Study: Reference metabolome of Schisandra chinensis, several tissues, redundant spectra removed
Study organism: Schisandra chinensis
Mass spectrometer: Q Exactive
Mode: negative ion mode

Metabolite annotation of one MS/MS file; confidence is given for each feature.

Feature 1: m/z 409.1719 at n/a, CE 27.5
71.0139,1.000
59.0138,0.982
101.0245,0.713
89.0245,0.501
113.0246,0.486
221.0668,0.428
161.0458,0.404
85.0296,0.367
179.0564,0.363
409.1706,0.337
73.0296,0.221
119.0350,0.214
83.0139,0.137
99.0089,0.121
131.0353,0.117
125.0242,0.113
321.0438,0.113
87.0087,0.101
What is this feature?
The ion is C17H29O11-. (p = 1.00).
Peak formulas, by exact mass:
  59.0138 C2H3O2-
  71.0139 C3H3O2-
  73.0296 C3H5O2-
  83.0139 C4H3O2-
  85.0296 C4H5O2-
  87.0087 C3H3O3-
  89.0245 C3H5O3-
  99.0089 C4H3O3-
  101.0245 C4H5O3-
  113.0246 C5H5O3-
  119.0350 C4H7O4-
  125.0242 C6H5O3-
  131.0353 C5H7O4-
  161.0458 C6H9O5-
  179.0564 C6H11O6-
  221.0668 C8H13O7- (C9H16O4 lost)
  409.1706 precursor

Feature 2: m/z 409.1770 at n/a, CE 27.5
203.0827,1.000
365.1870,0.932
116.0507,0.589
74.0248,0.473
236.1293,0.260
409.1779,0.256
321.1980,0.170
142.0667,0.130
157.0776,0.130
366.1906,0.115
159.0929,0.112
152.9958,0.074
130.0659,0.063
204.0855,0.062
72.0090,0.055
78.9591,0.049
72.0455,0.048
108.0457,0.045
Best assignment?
Likely formula C23H26N2O5 ([M-H]-, ion C23H25N2O5-). Class: Carboxylic acids and derivatives. (p = 0.99).
Peak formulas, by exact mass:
  72.0090 C2H2NO2-
  72.0455 C3H6NO-
  74.0248 C2H4NO2-
  108.0457 C6H6NO-
  116.0507 C8H6N-
  130.0659 C9H8N-
  142.0667 C10H8N-
  157.0776 C10H9N2-
  159.0929 C10H11N2-
  203.0827 C11H11N2O2-
  236.1293 C13H18NO3- (C10H7NO2 lost)
  321.1980 C21H25N2O- (C2O4 lost)
  365.1870 C22H25N2O3- (CO2 lost)
  409.1779 precursor

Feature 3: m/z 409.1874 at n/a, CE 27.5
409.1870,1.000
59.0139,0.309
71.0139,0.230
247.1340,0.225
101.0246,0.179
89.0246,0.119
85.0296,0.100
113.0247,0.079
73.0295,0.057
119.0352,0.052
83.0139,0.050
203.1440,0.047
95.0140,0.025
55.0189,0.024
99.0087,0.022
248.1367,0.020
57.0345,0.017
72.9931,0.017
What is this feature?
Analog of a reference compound (CC(C)=CCc1cc(OC2OC(CO)C(O)C(O)C2O)cc(CC=C(C)C)c1C(O)C(=O)O); mass difference -56.0262, -C3H4O. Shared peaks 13, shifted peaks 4. Ion C21H29O8-, neutral C21H30O8. The formula is firmer than the structure.
Peak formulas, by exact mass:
  55.0189 C3H3O-
  57.0345 C3H5O-
  59.0139 C2H3O2-
  71.0139 C3H3O2-
  72.9931 C2HO3-
  73.0295 C3H5O2-
  83.0139 C4H3O2-
  85.0296 C4H5O2-
  89.0246 C3H5O3-
  95.0140 C5H3O2-
  101.0246 C4H5O3-
  113.0247 C5H5O3-
  119.0352 C4H7O4-
  203.1440 C14H19O-
  247.1340 C15H19O3- (C6H10O5 lost)
  409.1870 precursor

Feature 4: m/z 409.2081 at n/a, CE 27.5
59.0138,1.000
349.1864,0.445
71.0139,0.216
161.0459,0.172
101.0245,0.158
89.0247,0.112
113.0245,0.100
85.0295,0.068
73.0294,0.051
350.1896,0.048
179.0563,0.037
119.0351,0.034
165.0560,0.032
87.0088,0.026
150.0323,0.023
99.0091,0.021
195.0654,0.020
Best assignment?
The ion is C18H33O10-. (p = 0.99).
Peak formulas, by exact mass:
  59.0138 C2H3O2-
  71.0139 C3H3O2-
  73.0294 C3H5O2-
  85.0295 C4H5O2-
  89.0247 C3H5O3-
  101.0245 C4H5O3-
  113.0245 C5H5O3-
  161.0459 C6H9O5-
  349.1864 C16H29O8- (C2H4O2 lost)

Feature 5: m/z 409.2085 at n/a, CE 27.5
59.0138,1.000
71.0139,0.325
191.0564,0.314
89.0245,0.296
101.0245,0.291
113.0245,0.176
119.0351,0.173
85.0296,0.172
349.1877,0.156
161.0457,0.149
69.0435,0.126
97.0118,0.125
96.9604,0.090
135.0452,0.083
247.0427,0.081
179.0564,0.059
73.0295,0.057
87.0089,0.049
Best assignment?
The ion is C18H33O10-. (p = 0.99).
Peak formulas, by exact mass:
  59.0138 C2H3O2-
  71.0139 C3H3O2-
  73.0295 C3H5O2-
  85.0296 C4H5O2-
  87.0089 C3H3O3-
  89.0245 C3H5O3-
  101.0245 C4H5O3-
  113.0245 C5H5O3-
  119.0351 C4H7O4-
  135.0452 C8H7O2-
  161.0457 C6H9O5-
  179.0564 C6H11O6-
  191.0564 C7H11O6-
  349.1877 C16H29O8- (C2H4O2 lost)

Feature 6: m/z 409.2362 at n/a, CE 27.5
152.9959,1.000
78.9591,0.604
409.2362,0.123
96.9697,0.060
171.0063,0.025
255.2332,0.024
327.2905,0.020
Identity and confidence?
The ion is C19H38O7P-. Class: Glycerophospholipids. (p = 1.00).
Peak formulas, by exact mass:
  78.9591 O3P-
  96.9697 H2O4P-
  152.9959 C3H6O5P-
  409.2362 precursor

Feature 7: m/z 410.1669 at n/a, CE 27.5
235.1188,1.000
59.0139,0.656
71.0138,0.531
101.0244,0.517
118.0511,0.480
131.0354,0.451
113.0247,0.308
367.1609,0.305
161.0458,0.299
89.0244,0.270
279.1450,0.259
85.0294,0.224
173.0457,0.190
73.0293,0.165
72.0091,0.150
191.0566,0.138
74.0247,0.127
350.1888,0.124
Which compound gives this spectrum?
Ion formula probably C16H28NO11-. (p = 0.81).
Peak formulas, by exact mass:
  59.0139 C2H3O2-
  71.0138 C3H3O2-
  72.0091 C2H2NO2-
  73.0293 C3H5O2-
  74.0247 C2H4NO2-
  85.0294 C4H5O2-
  89.0244 C3H5O3-
  101.0244 C4H5O3-
  113.0247 C5H5O3-
  118.0511 C4H8NO3-
  131.0354 C5H7O4-
  161.0458 C6H9O5-
  173.0457 C7H9O5-
  191.0566 C7H11O6-
  235.1188 C10H19O6- (C6H9NO5 lost)
  279.1450 C12H23O7- (C4H5NO4 lost)
  367.1609 C15H27O10- (HNCO lost)

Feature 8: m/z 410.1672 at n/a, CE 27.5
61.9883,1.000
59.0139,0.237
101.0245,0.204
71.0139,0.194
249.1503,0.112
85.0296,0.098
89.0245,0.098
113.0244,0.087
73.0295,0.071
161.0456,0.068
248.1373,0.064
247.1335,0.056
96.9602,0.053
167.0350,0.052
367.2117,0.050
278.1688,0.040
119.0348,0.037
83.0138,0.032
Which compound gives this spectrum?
Formula only (level 4): ion C16H28NO11-; adduct uncertain.
Peak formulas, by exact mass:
  59.0139 C2H3O2-
  71.0139 C3H3O2-
  73.0295 C3H5O2-
  85.0296 C4H5O2-
  89.0245 C3H5O3-
  101.0245 C4H5O3-
  113.0244 C5H5O3-
  161.0456 C6H9O5-
  167.0350 C8H7O4-
  247.1335 C15H19O3- (CH9NO8 lost)
  249.1503 C15H21O3- (CH7NO8 lost)

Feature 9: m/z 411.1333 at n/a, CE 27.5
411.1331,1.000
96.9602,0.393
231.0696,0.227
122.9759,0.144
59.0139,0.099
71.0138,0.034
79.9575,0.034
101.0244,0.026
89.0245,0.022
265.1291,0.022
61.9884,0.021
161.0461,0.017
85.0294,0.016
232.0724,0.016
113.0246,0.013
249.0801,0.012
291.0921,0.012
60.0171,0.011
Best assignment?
The ion is C16H27O10S-. (p = 0.99).
Peak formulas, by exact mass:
  59.0139 C2H3O2-
  71.0138 C3H3O2-
  85.0294 C4H5O2-
  89.0245 C3H5O3-
  96.9602 HO4S-
  101.0244 C4H5O3-
  122.9759 C2H3O4S-
  161.0461 C6H9O5-
  231.0696 C10H15O4S- (C6H12O6 lost)
  265.1291 C11H21O7- (C5H6O3S lost)
  411.1331 precursor

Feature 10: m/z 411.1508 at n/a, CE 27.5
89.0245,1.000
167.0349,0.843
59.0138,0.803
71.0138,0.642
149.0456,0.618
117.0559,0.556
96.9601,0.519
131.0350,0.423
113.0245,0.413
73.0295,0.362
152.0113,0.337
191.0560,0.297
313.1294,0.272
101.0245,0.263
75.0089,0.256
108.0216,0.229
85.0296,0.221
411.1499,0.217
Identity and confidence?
The ion is C16H27O12-. (p = 0.99).
Peak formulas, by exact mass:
  59.0138 C2H3O2-
  71.0138 C3H3O2-
  73.0295 C3H5O2-
  75.0089 C2H3O3-
  85.0296 C4H5O2-
  89.0245 C3H5O3-
  101.0245 C4H5O3-
  108.0216 C6H4O2-•
  113.0245 C5H5O3-
  117.0559 C5H9O3-
  131.0350 C5H7O4-
  149.0456 C5H9O5-
  152.0113 C7H4O4-•
  167.0349 C8H7O4-
  191.0560 C7H11O6-
  313.1294 C15H21O7- (CH6O5 lost)
  411.1499 precursor

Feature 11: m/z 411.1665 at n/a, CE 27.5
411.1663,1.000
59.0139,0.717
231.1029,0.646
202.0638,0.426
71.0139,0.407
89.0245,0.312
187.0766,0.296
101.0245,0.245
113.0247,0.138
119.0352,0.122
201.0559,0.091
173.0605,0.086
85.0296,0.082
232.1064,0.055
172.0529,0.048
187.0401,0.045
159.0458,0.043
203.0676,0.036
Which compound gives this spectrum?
Likely formula C20H28O9 ([M-H]-, ion C20H27O9-). (p = 0.99).
Peak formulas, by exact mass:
  59.0139 C2H3O2-
  71.0139 C3H3O2-
  85.0296 C4H5O2-
  89.0245 C3H5O3-
  101.0245 C4H5O3-
  113.0247 C5H5O3-
  119.0352 C4H7O4-
  159.0458 C10H7O2-
  173.0605 C11H9O2-
  187.0401 C11H7O3-
  187.0766 C12H11O2-
  201.0559 C12H9O3-
  202.0638 C12H10O3-•
  231.1029 C14H15O3- (C6H12O6 lost)
  411.1663 precursor

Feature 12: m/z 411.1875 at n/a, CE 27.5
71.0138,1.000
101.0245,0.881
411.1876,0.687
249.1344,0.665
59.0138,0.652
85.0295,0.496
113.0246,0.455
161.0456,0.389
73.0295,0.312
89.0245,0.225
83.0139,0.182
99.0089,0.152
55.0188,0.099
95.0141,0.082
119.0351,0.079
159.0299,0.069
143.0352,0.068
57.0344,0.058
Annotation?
The ion is C17H31O11-. Class: Fatty Acyls. (p = 1.00).
Peak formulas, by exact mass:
  55.0188 C3H3O-
  57.0344 C3H5O-
  59.0138 C2H3O2-
  71.0138 C3H3O2-
  73.0295 C3H5O2-
  83.0139 C4H3O2-
  85.0295 C4H5O2-
  89.0245 C3H5O3-
  95.0141 C5H3O2-
  99.0089 C4H3O3-
  101.0245 C4H5O3-
  113.0246 C5H5O3-
  119.0351 C4H7O4-
  143.0352 C6H7O4-
  159.0299 C6H7O5-
  161.0456 C6H9O5-
  249.1344 C11H21O6- (C6H10O5 lost)
  411.1876 precursor

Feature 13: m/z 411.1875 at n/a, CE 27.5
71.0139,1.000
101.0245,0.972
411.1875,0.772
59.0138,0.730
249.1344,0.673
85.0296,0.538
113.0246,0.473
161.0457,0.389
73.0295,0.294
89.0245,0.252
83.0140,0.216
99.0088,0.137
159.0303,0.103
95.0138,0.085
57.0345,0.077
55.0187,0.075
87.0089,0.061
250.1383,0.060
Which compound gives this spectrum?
The ion is C17H31O11-. Class: Fatty Acyls. (p = 1.00).
Peak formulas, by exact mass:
  55.0187 C3H3O-
  57.0345 C3H5O-
  59.0138 C2H3O2-
  71.0139 C3H3O2-
  73.0295 C3H5O2-
  83.0140 C4H3O2-
  85.0296 C4H5O2-
  87.0089 C3H3O3-
  89.0245 C3H5O3-
  95.0138 C5H3O2-
  99.0088 C4H3O3-
  101.0245 C4H5O3-
  113.0246 C5H5O3-
  159.0303 C6H7O5-
  161.0457 C6H9O5-
  249.1344 C11H21O6- (C6H10O5 lost)
  411.1875 precursor

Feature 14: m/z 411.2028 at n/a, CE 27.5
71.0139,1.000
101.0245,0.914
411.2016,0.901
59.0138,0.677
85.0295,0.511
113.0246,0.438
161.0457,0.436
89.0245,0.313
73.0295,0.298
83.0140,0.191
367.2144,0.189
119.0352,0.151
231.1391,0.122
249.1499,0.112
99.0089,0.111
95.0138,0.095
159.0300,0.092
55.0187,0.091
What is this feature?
Likely formula C21H32O8 ([M-H]-, ion C21H31O8-). Class: Prenol lipids. (p = 0.98).
Peak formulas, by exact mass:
  55.0187 C3H3O-
  59.0138 C2H3O2-
  71.0139 C3H3O2-
  73.0295 C3H5O2-
  83.0140 C4H3O2-
  85.0295 C4H5O2-
  89.0245 C3H5O3-
  95.0138 C5H3O2-
  99.0089 C4H3O3-
  101.0245 C4H5O3-
  113.0246 C5H5O3-
  119.0352 C4H7O4-
  159.0300 C6H7O5-
  161.0457 C6H9O5-
  231.1391 C15H19O2- (C6H12O6 lost)
  249.1499 C15H21O3- (C6H10O5 lost)
  367.2144 C20H31O6- (CO2 lost)
  411.2016 precursor

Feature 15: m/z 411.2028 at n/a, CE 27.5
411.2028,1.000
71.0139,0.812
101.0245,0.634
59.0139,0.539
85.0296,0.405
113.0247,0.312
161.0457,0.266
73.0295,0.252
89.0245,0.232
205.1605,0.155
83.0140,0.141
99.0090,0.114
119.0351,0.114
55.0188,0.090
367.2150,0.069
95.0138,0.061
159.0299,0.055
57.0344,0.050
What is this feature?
Likely formula C21H32O8 ([M-H]-, ion C21H31O8-). Class: Prenol lipids. (p = 0.97).
Peak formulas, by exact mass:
  55.0188 C3H3O-
  57.0344 C3H5O-
  59.0139 C2H3O2-
  71.0139 C3H3O2-
  73.0295 C3H5O2-
  83.0140 C4H3O2-
  85.0296 C4H5O2-
  89.0245 C3H5O3-
  95.0138 C5H3O2-
  99.0090 C4H3O3-
  101.0245 C4H5O3-
  113.0247 C5H5O3-
  119.0351 C4H7O4-
  159.0299 C6H7O5-
  161.0457 C6H9O5-
  205.1605 C14H21O-
  411.2028 precursor

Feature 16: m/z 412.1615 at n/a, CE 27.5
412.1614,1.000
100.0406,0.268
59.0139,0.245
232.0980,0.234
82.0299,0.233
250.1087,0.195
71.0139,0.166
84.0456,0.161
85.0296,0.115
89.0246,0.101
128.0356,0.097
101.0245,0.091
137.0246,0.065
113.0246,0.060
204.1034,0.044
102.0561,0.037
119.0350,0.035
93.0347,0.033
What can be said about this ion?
Likely formula C19H27NO9 ([M-H]-, ion C19H26NO9-). (p = 0.99).
Peak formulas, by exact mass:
  59.0139 C2H3O2-
  71.0139 C3H3O2-
  82.0299 C4H4NO-
  84.0456 C4H6NO-
  85.0296 C4H5O2-
  89.0246 C3H5O3-
  93.0347 C6H5O-
  100.0406 C4H6NO2-
  101.0245 C4H5O3-
  102.0561 C4H8NO2-
  113.0246 C5H5O3-
  119.0350 C4H7O4-
  128.0356 C5H6NO3-
  137.0246 C7H5O3-
  204.1034 C12H14NO2-
  232.0980 C13H14NO3- (C6H12O6 lost)
  250.1087 C13H16NO4- (C6H10O5 lost)
  412.1614 precursor

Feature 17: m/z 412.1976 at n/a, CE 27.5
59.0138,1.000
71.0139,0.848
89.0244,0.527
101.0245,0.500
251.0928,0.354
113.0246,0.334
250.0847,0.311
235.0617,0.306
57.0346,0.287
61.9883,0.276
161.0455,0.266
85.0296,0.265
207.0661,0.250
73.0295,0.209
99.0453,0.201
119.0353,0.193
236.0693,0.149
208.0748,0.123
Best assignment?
Level 4: C20H30NO8-.
Peak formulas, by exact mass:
  57.0346 C3H5O-
  59.0138 C2H3O2-
  71.0139 C3H3O2-
  73.0295 C3H5O2-
  85.0296 C4H5O2-
  89.0244 C3H5O3-
  99.0453 C5H7O2-
  101.0245 C4H5O3-
  113.0246 C5H5O3-
  119.0353 C4H7O4-
  161.0455 C6H9O5-
  207.0661 C11H11O4-
  208.0748 C11H12O4-•
  235.0617 C12H11O5- (C8H19NO3 lost)
  236.0693 C12H12O5-•
  250.0847 C13H14O5-•
  251.0928 C13H15O5- (C7H15NO3 lost)

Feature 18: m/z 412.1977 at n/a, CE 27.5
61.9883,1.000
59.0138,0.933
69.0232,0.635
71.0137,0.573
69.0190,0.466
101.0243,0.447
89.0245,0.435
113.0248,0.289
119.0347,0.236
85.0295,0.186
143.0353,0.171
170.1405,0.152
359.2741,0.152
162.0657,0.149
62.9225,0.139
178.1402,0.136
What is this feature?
The ion is C20H30NO8-. (p = 0.91).
Peak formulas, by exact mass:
  59.0138 C2H3O2-
  71.0137 C3H3O2-
  85.0295 C4H5O2-
  89.0245 C3H5O3-
  101.0243 C4H5O3-
  113.0248 C5H5O3-
  119.0347 C4H7O4-
  143.0353 C6H7O4-

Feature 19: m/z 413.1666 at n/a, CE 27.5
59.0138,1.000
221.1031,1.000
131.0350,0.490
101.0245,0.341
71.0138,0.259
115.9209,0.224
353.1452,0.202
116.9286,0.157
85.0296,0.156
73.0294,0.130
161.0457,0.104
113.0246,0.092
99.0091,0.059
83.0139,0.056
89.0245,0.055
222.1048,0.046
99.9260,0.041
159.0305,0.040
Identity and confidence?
The ion is C16H29O12-. Class: Organooxygen compounds. (p = 1.00).
Peak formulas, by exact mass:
  59.0138 C2H3O2-
  71.0138 C3H3O2-
  73.0294 C3H5O2-
  83.0139 C4H3O2-
  85.0296 C4H5O2-
  89.0245 C3H5O3-
  99.0091 C4H3O3-
  101.0245 C4H5O3-
  113.0246 C5H5O3-
  131.0350 C5H7O4-
  159.0305 C6H7O5-
  161.0457 C6H9O5-
  221.1031 C9H17O6- (C7H12O6 lost)
  353.1452 C14H25O10- (C2H4O2 lost)

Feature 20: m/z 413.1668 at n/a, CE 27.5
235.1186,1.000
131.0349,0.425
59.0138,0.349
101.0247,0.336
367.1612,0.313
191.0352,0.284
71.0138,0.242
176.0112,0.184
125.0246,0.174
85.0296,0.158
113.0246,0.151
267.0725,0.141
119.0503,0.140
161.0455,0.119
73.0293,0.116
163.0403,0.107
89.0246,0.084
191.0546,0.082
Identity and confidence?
The ion is C16H29O12-. (p = 1.00).
Peak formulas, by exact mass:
  59.0138 C2H3O2-
  71.0138 C3H3O2-
  73.0293 C3H5O2-
  85.0296 C4H5O2-
  89.0246 C3H5O3-
  101.0247 C4H5O3-
  113.0246 C5H5O3-
  119.0503 C8H7O-
  125.0246 C6H5O3-
  131.0349 C5H7O4-
  161.0455 C6H9O5-
  163.0403 C9H7O3-
  191.0352 C10H7O4-
  235.1186 C10H19O6- (C6H10O6 lost)
  267.0725 C9H15O9- (C7H14O3 lost)
  367.1612 C15H27O10- (CH2O2 lost)
